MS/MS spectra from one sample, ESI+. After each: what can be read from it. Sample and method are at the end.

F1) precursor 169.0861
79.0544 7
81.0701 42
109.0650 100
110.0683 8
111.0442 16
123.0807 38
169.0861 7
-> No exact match. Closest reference: 4-hydroxy-3-methylbenzoic acid, Cc1cc(C(=O)O)ccc1O ([M+H]+ 153.0546), shifted by +16.0313 (+CH4). Formula C9H12O3, [M+H]+. The scaffold is a hypothesis. It comes off at 102 s.

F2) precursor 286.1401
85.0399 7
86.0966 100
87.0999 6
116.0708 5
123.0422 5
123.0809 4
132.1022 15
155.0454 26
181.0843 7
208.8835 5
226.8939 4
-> Fragments: 155.0454 C6H7N2O3+, 86.0966 C5H12N+. C12H20N3O5+; most likely C12H19N3O5 as [M+H]+. No structure assigned. Likely class: Carboxylic acids and derivatives. Confidence 0.90. It comes off at 101 s.
Structure candidates for C12H19N3O5 [M+H]+, most likely first: CC(C)CC(NC(=O)CCC1NC(=O)NC1=O)C(=O)O 26% | something else 74%

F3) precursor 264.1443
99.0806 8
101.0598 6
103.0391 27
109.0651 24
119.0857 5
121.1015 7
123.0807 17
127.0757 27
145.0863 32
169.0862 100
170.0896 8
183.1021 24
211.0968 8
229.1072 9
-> Peaks explained: 169.0862 C9H13O3+, 145.0863 C7H13O3+. Ion formula C11H22NO6+; adduct and structure open. Confidence 0.99. It comes off at 104 s.

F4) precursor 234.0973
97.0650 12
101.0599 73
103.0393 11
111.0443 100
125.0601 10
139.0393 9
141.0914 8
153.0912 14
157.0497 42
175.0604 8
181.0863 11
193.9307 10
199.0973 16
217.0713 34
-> C9H16NO6+; most likely C9H12O6 as [M+NH4]+. No structure assigned. Confidence 0.97. It comes off at 106 s.

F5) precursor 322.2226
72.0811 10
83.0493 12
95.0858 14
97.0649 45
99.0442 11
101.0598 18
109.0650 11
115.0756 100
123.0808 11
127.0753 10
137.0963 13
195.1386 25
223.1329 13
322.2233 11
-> C15H32NO6+; most likely C15H28O6 as [M+NH4]+. No structure assigned. Confidence 0.91. It comes off at 117 s.

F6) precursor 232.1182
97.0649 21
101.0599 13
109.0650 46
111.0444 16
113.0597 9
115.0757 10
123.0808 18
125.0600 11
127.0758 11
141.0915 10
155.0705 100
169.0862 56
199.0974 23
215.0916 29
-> Peaks explained: 169.0862 C9H13O3+, 155.0705 C8H11O3+, 109.0650 C7H9O+. Ion formula C10H18NO5+; adduct and structure open. Confidence 0.99. It comes off at 112 s.

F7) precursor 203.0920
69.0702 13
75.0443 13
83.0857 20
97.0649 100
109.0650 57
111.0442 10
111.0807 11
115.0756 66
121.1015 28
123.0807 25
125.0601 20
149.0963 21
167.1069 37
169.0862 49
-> Ion formula C9H15O5+; adduct and structure open. This ion alone may not settle the call. Confidence 0.91. It comes off at 117 s.

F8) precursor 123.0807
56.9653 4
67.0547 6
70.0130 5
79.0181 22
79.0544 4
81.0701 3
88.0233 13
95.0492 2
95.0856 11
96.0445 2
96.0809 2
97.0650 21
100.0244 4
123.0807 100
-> Fragments: 97.0650 C6H9O+, 95.0856 C7H11+, 79.0181 C5H3O+. Ion formula C8H11O+; adduct and structure open. Confidence 1.00. It comes off at 110 s.

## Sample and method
Species: Mus musculus
Acquired on: Q Exactive
Preparation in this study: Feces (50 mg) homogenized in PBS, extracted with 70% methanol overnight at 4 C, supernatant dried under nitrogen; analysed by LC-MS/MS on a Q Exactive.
Treatment: mono-colonized with Closhidium histolytica
Material: feces
Study: Mono-Colonized GF Reporter Mice
